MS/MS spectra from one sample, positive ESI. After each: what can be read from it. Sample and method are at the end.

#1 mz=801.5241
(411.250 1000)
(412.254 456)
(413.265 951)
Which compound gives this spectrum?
Not annotated. Observed at 378 s.

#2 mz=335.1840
(95.085 65) C7H11+
(107.086 42) C8H11+
(151.076 41) C9H11O2+
(165.091 1000) C10H13O2+
(177.091 142) C11H13O2+
(189.091 52) C12H13O2+
(191.107 61) C12H15O2+
(199.111 47) C14H15O+
(203.106 193) C13H15O2+
(205.086 92) C12H13O3+
(215.143 124) C15H19O+
(217.122 59) C14H17O2+
(225.127 89) C16H17O+
(228.115 57)
(243.138 782) C16H19O2+ (C3H8O3 lost)
(253.159 40) C18H21O+ (CH6O4 lost)
(261.148 570) C16H21O3+ (C3H6O2 lost)
(271.169 107) C18H23O2+ (CH2O2 + H2O lost)
(281.154 66) C19H21O2+ (3 H2O lost)
(289.143 65) C17H21O4+ (C2H6O lost)
(299.164 111) C19H23O3+ (2 H2O lost)
(317.175 42) C19H25O4+ (H2O lost)
Annotation?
Composition C19H27O5+; not identified further. Observed at 380 s.

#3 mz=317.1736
(95.085 63) C7H11+
(107.085 51) C8H11+
(149.096 37)
(151.075 38)
(165.091 1000) C10H13O2+
(177.091 208) C11H13O2+
(187.112 35)
(189.091 63) C12H13O2+
(203.106 182) C13H15O2+
(205.086 71) C12H13O3+
(215.108 35)
(215.143 94) C15H19O+
(217.122 45) C14H17O2+
(225.127 61) C16H17O+ (C3H8O3 lost)
(228.114 66)
(243.138 457) C16H19O2+ (C3H6O2 lost)
(253.159 35)
(261.148 136) C16H21O3+ (C3H4O lost)
(271.169 81) C18H23O2+ (CH2O2 lost)
(281.153 38)
(289.144 39)
(299.164 65) C19H23O3+ (H2O lost)
Annotation?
Composition C19H25O4+; not identified further. Observed at 380 s.
Structure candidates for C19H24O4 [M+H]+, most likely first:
  CC(=CC=CC1(C)CCc2c(C)c(O)c(C)c(C)c2O1)C(=O)O (in silico), p=14%
  something else, p=86%

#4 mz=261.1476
(69.034 86) C4H5O+
(81.070 72) C6H9+
(135.080 89) C9H11O+
(149.096 80) C10H13O+
(165.091 1000) C10H13O2+ (C6H8O lost)
(173.096 82) C12H13O+ (C4H8O2 lost)
(177.091 84) C11H13O2+ (C5H8O lost)
(187.112 124) C13H15O+ (C3H6O2 lost)
(187.148 87) C14H19+ (C2H2O3 lost)
(189.091 71) C12H13O2+ (C4H8O lost)
(191.107 80) C12H15O2+ (C4H6O lost)
(197.133 171) C15H17+ (CH2O2 + H2O lost)
(199.112 151) C14H15O+ (C2H6O2 lost)
(200.119 82)
(201.128 148) C14H17O+ (C2H4O2 lost)
(205.122 101) C13H17O2+ (C3H4O lost)
(210.105 98)
(215.143 358) C15H19O+ (CH2O2 lost)
(217.122 119) C14H17O2+ (C2H4O lost)
(225.127 318) C16H17O+ (2 H2O lost)
(228.115 632) C15H16O2+•
(243.138 795) C16H19O2+ (H2O lost)
What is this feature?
Composition C16H21O3+; not identified further. Co-elutes with scan 2, which gives this ion as a fragment: possibly formed in the source. Observed at 380 s.

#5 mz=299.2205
(69.070 221) C5H9+
(81.070 168) C6H9+
(83.086 156) C6H11+
(95.085 407) C7H11+
(97.101 150) C7H13+
(107.086 161) C8H11+
(109.101 427) C8H13+
(111.080 233) C7H11O+
(121.101 152) C9H13+
(123.116 132) C9H15+
(135.117 1000) C10H15+
(137.096 455) C9H13O+
(151.112 156) C10H15O+
(153.127 158) C10H17O+
(155.107 314) C9H15O2+
(165.128 200) C11H17O+
(189.164 147) C14H21+
(217.195 326) C16H25+ (CH6O4 lost)
(227.179 266) C17H23+ (H8O4 lost)
(235.205 177) C16H27O+ (CH2O2 + H2O lost)
(245.190 542) C17H25O+ (3 H2O lost)
(263.201 617) C17H27O2+ (2 H2O lost)
Annotation?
Composition C17H31O4+; not identified further. Observed at 381 s.

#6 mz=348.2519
(69.070 31)
(81.070 34)
(95.086 63) C7H11+
(121.101 80) C9H13+
(126.022 72)
(135.117 32)
(177.164 135) C13H21+
(195.174 102) C13H23O+
(212.201 1000) C13H26NO+
(329.249 51)
(330.243 108) C21H32NO2+ (H2O lost)
Which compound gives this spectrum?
Composition C21H34NO3+; not identified further. Observed at 383 s.

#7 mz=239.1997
(55.055 211) C4H7+
(69.070 1000) C5H9+
(81.070 114) C6H9+
(83.085 164) C6H11+
(95.085 253) C7H11+
(97.101 332) C7H13+
(107.086 87) C8H11+
(109.101 481) C8H13+
(111.117 271) C8H15+
(113.060 320) C6H9O2+
(123.117 172) C9H15+
(137.096 265) C9H13O+
(147.117 127)
(151.112 147) C10H15O+ (C5H12O lost)
(155.107 109) C9H15O2+ (C6H12 lost)
(161.133 77) C12H17+ (C3H10O2 lost)
(163.148 143) C12H19+ (C3H8O2 lost)
(165.128 76) C11H17O+ (C4H10O lost)
(165.164 104) C12H21+ (C3H6O2 lost)
(203.179 205) C15H23+ (2 H2O lost)
(217.049 80)
(221.190 133) C15H25O+ (H2O lost)
Which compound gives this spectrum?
Composition C15H27O2+; not identified further. Observed at 385 s.

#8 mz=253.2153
(55.055 184) C4H7+
(57.070 238) C4H9+
(69.070 1000) C5H9+
(81.070 228) C6H9+
(83.086 521) C6H11+
(95.086 459) C7H11+
(97.101 344) C7H13+
(109.101 603) C8H13+
(111.117 320) C8H15+
(119.086 208) C9H11+
(123.117 442) C9H15+
(125.132 224) C9H17+
(137.133 194) C10H17+
(147.117 215)
(161.132 350)
(163.148 203) C12H19+ (C4H10O2 lost)
(175.148 213) C13H19+ (C3H10O2 lost)
(177.164 337) C13H21+ (C3H8O2 lost)
(179.179 733) C13H23+ (C3H6O2 lost)
(189.055 318)
(217.195 675) C16H25+ (2 H2O lost)
(235.205 430) C16H27O+ (H2O lost)
What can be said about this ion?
Composition C16H29O2+; not identified further. Observed at 390 s.

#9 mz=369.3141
(81.070 222) C6H9+
(95.085 348) C7H11+
(109.101 301) C8H13+
(113.096 187) C7H13O+
(121.101 260) C9H13+
(135.117 326) C10H15+
(147.117 264) C11H15+
(149.132 369) C11H17+
(161.132 304) C12H17+
(163.148 255) C12H19+
(175.148 216) C13H19+
(187.149 190) C14H19+
(189.164 239) C14H21+
(201.165 244) C15H21+
(203.179 197) C15H23+
(215.179 428) C16H23+
(229.195 230) C17H25+
(241.195 280) C18H25+
(255.211 218) C19H27+
(325.288 330)
(351.304 973) C26H39+ (H2O lost)
(369.316 1000) C26H41O+ (precursor)
What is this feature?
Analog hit: Lithocholic acid | CC(CCC(=O)O)C1CCC2C3CCC4CC(O)CCC4(C)C3CCC12C | [M+H-2H2O]+ | delta +28.0313 | +C2H4. 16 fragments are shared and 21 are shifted. Ion formula C26H41O+. The link is tentative. Observed at 392 s.

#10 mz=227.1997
(57.070 624) C4H9+
(69.070 1000) C5H9+
(71.086 522) C5H11+
(81.070 471) C6H9+
(83.085 751) C6H11+
(85.101 269) C6H13+
(93.070 318) C7H9+
(95.086 600) C7H11+
(97.065 358) C6H9O+
(97.101 602) C7H13+
(107.085 387) C8H11+
(109.101 518) C8H13+
(111.080 278) C7H11O+
(111.117 333) C8H15+
(121.101 581) C9H13+
(125.096 298) C8H13O+
(135.117 858)
(139.112 290) C9H15O+ (C5H12O lost)
(149.133 367) C11H17+ (C3H10O2 lost)
(153.127 252) C10H17O+ (C4H10O lost)
(191.179 808) C14H23+ (2 H2O lost)
(209.190 276) C14H25O+ (H2O lost)
What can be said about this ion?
Composition C14H27O2+; not identified further. Observed at 395 s.

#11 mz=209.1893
(55.055 180) C4H7+
(57.070 133) C4H9+
(67.054 159) C5H7+
(69.070 711) C5H9+
(81.070 358) C6H9+
(83.085 380) C6H11+
(84.960 271)
(93.070 198) C7H9+
(95.085 534) C7H11+
(97.065 140) C6H9O+
(97.101 295) C7H13+
(107.085 250) C8H11+
(109.101 503) C8H13+
(111.080 133) C7H11O+ (C7H14 lost)
(111.117 187) C8H15+ (C6H10O lost)
(117.959 325)
(121.101 549) C9H13+ (C5H12O lost)
(123.117 164) C9H15+ (C5H10O lost)
(135.117 637) C10H15+ (C4H10O lost)
(149.132 269) C11H17+ (C3H8O lost)
(191.179 1000) C14H23+ (H2O lost)
(209.190 910) C14H25O+ (precursor)
Best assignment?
Composition C14H25O+; not identified further. Co-elutes with scan 10, which gives this ion as a fragment: possibly formed in the source. Observed at 396 s.

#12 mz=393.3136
(95.086 154) C7H11+
(109.101 122) C8H13+
(157.102 113) C12H13+
(169.101 121) C13H13+
(171.117 151) C13H15+
(183.117 130) C14H15+
(209.132 130) C16H17+
(223.148 577) C17H19+
(241.158 171) C17H21O+
(249.164 113) C19H21+
(253.195 103) C19H25+
(263.179 459) C20H23+
(264.187 173) C20H24+•
(267.174 241) C19H23O+
(269.191 109) C19H25O+
(281.190 1000) C20H25O+
(281.225 125)
(295.242 185) C22H31+ (C6H10O lost)
(311.236 131) C22H31O+ (C6H10 lost)
(321.257 398) C24H33+ (C4H8O lost)
(375.304 450) C28H39+ (H2O lost)
(393.314 455) C28H41O+ (precursor)
Best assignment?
Composition C28H41O+; not identified further. Observed at 396 s.

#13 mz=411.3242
(69.070 149) C5H9+
(81.070 77) C6H9+
(95.085 199) C7H11+
(107.085 237) C8H11+
(109.101 231) C8H13+
(119.086 76) C9H11+
(121.101 163) C9H13+
(123.117 77) C9H15+
(133.101 91) C10H13+
(135.117 75) C10H15+
(147.117 81) C11H15+
(159.118 165) C12H15+
(161.132 94) C12H17+
(171.116 78) C13H15+
(189.129 60)
(263.180 91)
(271.205 386) C19H27O+
(281.192 83)
(299.200 244) C20H27O2+
(375.304 162) C28H39+ (2 H2O lost)
(393.316 334) C28H41O+ (H2O lost)
(411.327 1000) C28H43O2+ (precursor)
What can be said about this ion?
Composition C28H43O2+; not identified further. Observed at 397 s.

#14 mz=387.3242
(81.070 642)
(95.085 808) C7H11+
(107.085 485) C8H11+
(109.101 782) C8H13+
(121.101 646) C9H13+
(129.091 448) C7H13O2+
(133.101 431) C10H13+
(135.117 926) C10H15+
(147.117 694) C11H15+
(149.132 938) C11H17+
(159.117 488) C12H15+
(161.132 643) C12H17+
(163.148 563) C12H19+
(175.148 478) C13H19+
(189.164 633) C14H21+
(203.179 544) C15H23+
(215.179 1000) C16H23+
(229.195 520) C17H25+
(255.210 456) C19H27+
(351.304 740)
(369.316 524) C26H41O+ (H2O lost)
(387.325 859) C26H43O2+ (precursor)
Best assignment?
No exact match. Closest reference: a known compound, CC(CCC(O)C(C)C(=O)O)C1CCC2C3C(O)CC4CC(O)CCC4(C)C3CCC12C ([M+H-2H2O]+ 415.3207), shifted by -27.9949 (-CO). 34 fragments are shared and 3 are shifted. That gives C26H43O2+. The scaffold is a hypothesis. Observed at 397 s.

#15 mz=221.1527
(69.070 46) C5H9+
(81.070 119) C6H9+
(93.070 137) C7H9+
(95.086 71) C7H11+
(105.070 118) C8H9+
(107.085 388) C8H11+
(119.086 134) C9H11+
(121.101 76) C9H13+
(127.075 55) C7H11O2+ (C7H10 lost)
(133.101 74) C10H13+ (C4H8O2 lost)
(143.086 54) C11H11+ (C3H10O2 lost)
(145.101 44) C11H13+ (C3H8O2 lost)
(147.081 46) C10H11O+ (C4H10O lost)
(159.117 176) C12H15+ (C2H6O2 lost)
(161.096 58) C11H13O+ (C3H8O lost)
(161.132 1000) C12H17+ (C2H4O2 lost)
(165.091 114) C10H13O2+ (C4H8 lost)
(175.112 53) C12H15O+ (C2H6O lost)
(175.148 194) C13H19+ (CH2O2 lost)
(185.133 217) C14H17+ (2 H2O lost)
(203.143 414) C14H19O+ (H2O lost)
(221.153 747) C14H21O2+ (precursor)
Annotation?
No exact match. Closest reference: Walleminone, C=C1CC(O)C(O)C(C)C(=O)CC2C1CC2(C)C ([M+H-H2O]+ 235.1693), shifted by -14.0157 (-CH2). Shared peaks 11, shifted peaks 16. Ion formula C14H21O2+. The scaffold is a hypothesis. Observed at 400 s.

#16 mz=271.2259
(55.055 75) C4H7+
(57.070 178) C4H9+
(67.054 76) C5H7+
(69.070 1000) C5H9+
(81.070 105) C6H9+
(83.085 497) C6H11+
(95.086 211) C7H11+
(97.101 189) C7H13+
(109.101 320) C8H13+
(111.117 176) C8H15+
(113.060 312) C6H9O2+
(121.101 92) C9H13+
(123.117 164) C9H15+
(125.132 200) C9H17+
(137.096 239) C9H13O+
(137.132 69) C10H17+
(141.091 86) C8H13O2+
(155.107 318) C9H15O2+
(161.132 192)
(179.143 121)
(217.196 168)
(235.206 76)
Identity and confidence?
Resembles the [M+H]+ spectrum of FA 16:1 (m/z 255.2319); the precursor differs by +O. 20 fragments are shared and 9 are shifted. So [M+H]+ of C16H30O3. The formula is firmer than the structure. Observed at 404 s.

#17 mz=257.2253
(81.070 95) C6H9+
(83.085 77) C6H11+
(93.070 58) C7H9+
(95.085 243) C7H11+
(107.086 95) C8H11+
(109.101 168) C8H13+
(113.071 99)
(119.086 52) C9H11+
(121.101 191) C9H13+
(123.117 53) C9H15+
(133.102 99) C10H13+
(135.117 263) C10H15+
(147.117 358) C11H15+
(149.133 140) C11H17+
(161.133 294) C12H17+ (C7H12 lost)
(163.149 58) C12H19+ (C7H10 lost)
(171.022 73)
(175.148 306) C13H19+ (C6H10 lost)
(189.032 58)
(201.163 134) C15H21+ (C4H8 lost)
(215.013 46)
(257.226 1000) C19H29+ (precursor)
Best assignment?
Composition C19H29+; not identified further. Observed at 406 s.
Structure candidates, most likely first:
  Androstane-3,17-diol, CC12CCC3C(CCC4CC(O)CCC43C)C1CCC2O as [M+H-2H2O]+, p=17%
  CC12CCCC1C1CC=C3CC(O)CCC3(C)C1CC2 as [M+H-H2O]+, p=9%
  CC12CCCC=C1CCC1C2CCC2(C)C(O)CCC12 as [M+H-H2O]+, p=9%
  something else, p=65%

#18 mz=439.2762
(69.071 16)
(109.101 20)
(110.021 61) C3H5NNaO2+
(121.101 19)
(128.032 472) C3H7NNaO3+
(132.866 16)
(140.032 26) C4H7NNaO3+
(141.070 15)
(143.030 18)
(227.061 25)
(231.053 16)
(283.307 16)
(334.234 27)
(352.246 508) C18H35NNaO4+ (C3H5NO2 lost)
(357.148 123)
(375.167 63)
(421.268 211) C21H38N2NaO5+ (H2O lost)
(439.277 1000) C21H40N2NaO6+ (precursor)
Identity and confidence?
Ion C21H40N2NaO6+, likely [M+Na]+ of C21H40N2O6; structure open. Observed at 406 s.
Structure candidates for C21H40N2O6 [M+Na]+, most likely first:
  CCCCCCCCCCCCCC(O)CC(=O)NCC(=O)NC(CO)C(=O)O (in silico), p=7%
  CC(C)CCCCCCCCCCC(O)CC(=O)NCC(=O)NC(CO)C(=O)O (in silico), p=5%
  something else, p=88%

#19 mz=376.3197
(109.101 73) C8H13+
(121.101 36)
(135.117 38)
(149.096 1000) C10H13O+
(149.133 37)
(150.100 164)
(163.148 65) C12H19+
(189.127 93) C13H17O+
(205.195 74) C15H25+
(223.205 34)
(240.232 956) C15H30NO+
(323.274 78) C24H35+ (2 H2O + NH3 lost)
(341.284 89) C24H37O+ (H2O + NH3 lost)
(358.271 50)
(358.313 32)
What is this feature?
Composition C24H42NO2+; not identified further. Observed at 414 s.

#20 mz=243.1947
(57.070 63) C4H9+
(65.069 33)
(69.070 44) C5H9+
(71.049 31)
(71.086 49) C5H11+
(81.070 73) C6H9+
(95.086 144) C7H11+
(109.101 55) C8H13+
(114.956 182)
(121.102 37)
(123.117 43) C9H15+
(132.967 72)
(135.116 32)
(145.061 38)
(147.115 44)
(161.030 47)
(161.133 37)
(178.960 716)
(196.970 66)
(197.190 1000) C13H25O+ (CH2O2 lost)
(201.976 40)
(202.217 39)
What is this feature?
Ion C14H27O3+, likely [M+H]+ of C14H26O3; structure open. Observed at 415 s.
Structure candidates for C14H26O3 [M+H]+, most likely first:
  5-oxotetradecanoic acid, CCCCCCCCCC(=O)CCCC(=O)O, p=45%
  something else, p=55%

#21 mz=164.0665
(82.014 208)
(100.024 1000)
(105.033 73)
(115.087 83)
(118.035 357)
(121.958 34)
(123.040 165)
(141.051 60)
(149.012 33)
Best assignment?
No annotation. Observed at 417 s.

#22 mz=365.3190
(81.070 106) C6H9+
(95.085 124) C7H11+
(107.085 71) C8H11+
(109.101 137) C8H13+
(121.101 81) C9H13+
(135.117 76) C10H15+
(147.117 87) C11H15+
(149.132 79) C11H17+
(163.148 102) C12H19+
(201.164 91) C15H21+
(203.179 100) C15H23+
(213.163 72) C16H21+
(215.179 74) C16H23+
(227.179 83) C17H23+
(229.195 77) C17H25+
(241.195 71) C18H25+
(253.195 71) C19H25+
(255.211 222) C19H27+
(269.226 92) C20H29+ (C7H12 lost)
(281.226 71) C21H29+ (C6H12 lost)
(283.242 103) C21H31+ (C6H10 lost)
(365.320 1000) C27H41+ (precursor)
What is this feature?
Composition C27H41+; not identified further. Observed at 418 s.

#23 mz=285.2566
(81.070 267) C6H9+
(93.070 73) C7H9+
(95.085 328) C7H11+
(97.101 92) C7H13+
(107.085 132) C8H11+
(109.101 250) C8H13+
(121.101 212) C9H13+
(123.117 173) C9H15+
(133.101 72) C10H13+
(135.117 488) C10H15+
(137.132 73) C10H17+
(147.117 198) C11H15+
(149.132 379) C11H17+
(161.132 305) C12H17+
(163.148 193) C12H19+
(175.148 381) C13H19+
(177.164 88) C13H21+
(189.164 440) C14H21+ (C7H12 lost)
(203.179 324) C15H23+ (C6H10 lost)
(215.179 90) C16H23+ (C5H10 lost)
(229.195 97) C17H25+ (C4H8 lost)
(285.257 1000) C21H33+ (precursor)
Annotation?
Composition C21H33+; not identified further. Observed at 418 s.

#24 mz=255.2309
(57.070 1000) C4H9+
(69.070 849) C5H9+
(71.086 706) C5H11+
(81.070 646) C6H9+
(83.085 988) C6H11+
(85.101 389) C6H13+
(93.070 309) C7H9+
(95.085 575) C7H11+
(97.065 360) C6H9O+
(97.101 844) C7H13+
(107.085 479) C8H11+
(109.101 448) C8H13+
(113.071 403)
(121.101 545) C9H13+
(125.096 344) C8H13O+
(135.117 663) C10H15+
(139.112 290) C9H15O+
(149.132 664)
(163.148 444)
(171.021 371)
(187.017 290)
(219.210 534) C16H27+ (2 H2O lost)
What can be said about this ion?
Composition C16H31O2+; not identified further. Observed at 418 s.

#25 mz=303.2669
(67.054 124) C5H7+
(81.070 522) C6H9+
(93.070 117) C7H9+
(95.085 715) C7H11+
(107.085 360) C8H11+
(109.101 571) C8H13+
(119.085 217) C9H11+
(121.101 407) C9H13+
(123.117 289) C9H15+
(133.101 193) C10H13+
(135.117 695) C10H15+
(147.117 221) C11H15+
(149.132 733) C11H17+
(161.132 674) C12H17+
(163.148 374) C12H19+
(175.148 756) C13H19+
(177.164 181) C13H21+
(189.164 675) C14H21+
(203.179 335) C15H23+
(229.195 131) C17H25+ (C4H10O lost)
(285.257 1000) C21H33+ (H2O lost)
(303.268 164) C21H35O+ (precursor)
Annotation?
Composition C21H35O+; not identified further. Observed at 419 s.
Structure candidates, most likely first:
  pregnanediol, CC(O)C1CCC2C3CCC4CC(O)CCC4(C)C3CCC12C as [M+H-H2O]+, p=11%
  5alpha-Pregnan-20-one, CC(=O)C1CCC2C3CCC4CCCCC4(C)C3CCC12C as [M+H]+, p=8%
  CC12CCCCC1=CCC1C2CCC2(C)C(CCO)CCC12 as [M+H]+, p=6%
  3beta-Hydroxypregn-5-ene, CCC1CCC2C3CC=C4CC(O)CCC4(C)C3CCC12C as [M+H]+, p=4%
  something else, p=71%

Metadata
Species: Felis chaus
MS platform: Q Exactive
Method: LC-MS/MS, Q Exactive, DDA
Material: feces
Extract: 50% methanol
Dataset: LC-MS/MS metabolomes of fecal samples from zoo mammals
